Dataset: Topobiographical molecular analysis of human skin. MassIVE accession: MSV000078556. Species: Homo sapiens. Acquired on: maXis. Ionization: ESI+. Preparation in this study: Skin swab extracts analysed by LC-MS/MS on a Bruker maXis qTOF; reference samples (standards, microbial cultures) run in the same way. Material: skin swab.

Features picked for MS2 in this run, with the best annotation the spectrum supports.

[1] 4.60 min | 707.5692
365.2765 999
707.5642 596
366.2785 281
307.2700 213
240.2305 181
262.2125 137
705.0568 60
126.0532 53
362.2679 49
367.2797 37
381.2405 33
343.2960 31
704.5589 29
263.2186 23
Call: Ion formula C38H76N4NaO6+; adduct and structure open. (p = 0.98).
Annotated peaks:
- m/z 240.2305 C15H30NO+
- m/z 707.5642 precursor

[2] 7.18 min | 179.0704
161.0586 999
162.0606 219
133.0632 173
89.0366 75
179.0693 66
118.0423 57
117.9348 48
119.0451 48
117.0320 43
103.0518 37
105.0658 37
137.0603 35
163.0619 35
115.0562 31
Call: Ion formula C10H11O3+; adduct and structure open. Class: Cinnamic acids and derivatives. Possibly formed in the source. (p = 1.00).
Annotated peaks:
- m/z 89.0366 C7H5+ (C3H6O3 lost)
- m/z 117.0320 C8H5O+ (C2H6O2 lost)
- m/z 133.0632 C9H9O+ (CH2O2 lost)
- m/z 161.0586 C10H9O2+ (H2O lost)
- m/z 179.0693 precursor

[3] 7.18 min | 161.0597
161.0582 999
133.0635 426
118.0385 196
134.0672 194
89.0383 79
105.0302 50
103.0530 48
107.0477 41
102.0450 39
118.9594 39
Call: Ion formula C10H9O2+; adduct and structure open. Possibly formed in the source. (p = 0.92).
Annotated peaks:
- m/z 89.0383 C7H5+ (C3H4O2 lost)
- m/z 103.0530 C8H7+ (C2H2O2 lost)
- m/z 107.0477 C7H7O+ (C3H2O lost)
- m/z 133.0635 C9H9O+ (CO lost)
- m/z 161.0582 precursor

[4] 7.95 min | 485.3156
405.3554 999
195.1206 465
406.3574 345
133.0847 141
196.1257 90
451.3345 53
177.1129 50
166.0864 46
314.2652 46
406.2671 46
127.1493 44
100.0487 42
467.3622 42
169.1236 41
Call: C23H49O8S+; most likely C23H48O8S as [M+H]+. No structure assigned. Class: Organic sulfuric acids and derivatives. (p = 0.94).
Annotated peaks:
- m/z 127.1493 C9H19+
- m/z 133.0847 C6H13O3+
- m/z 177.1129 C8H17O4+
- m/z 405.3554 C23H49O5+ (SO3 lost)
Candidates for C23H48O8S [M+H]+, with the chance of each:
- CCCCCCCCCCCCCCCOCCOCCOCCOCCOS(=O)(=O)O 0.52
- something else 0.48

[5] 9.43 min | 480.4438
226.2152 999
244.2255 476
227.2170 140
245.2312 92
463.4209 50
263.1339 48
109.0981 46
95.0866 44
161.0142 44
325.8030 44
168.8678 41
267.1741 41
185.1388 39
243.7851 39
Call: Ion formula C30H58NO3+; adduct and structure open. (p = 0.98).
Annotated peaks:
- m/z 95.0866 C7H11+
- m/z 226.2152 C14H28NO+
- m/z 244.2255 C14H30NO2+
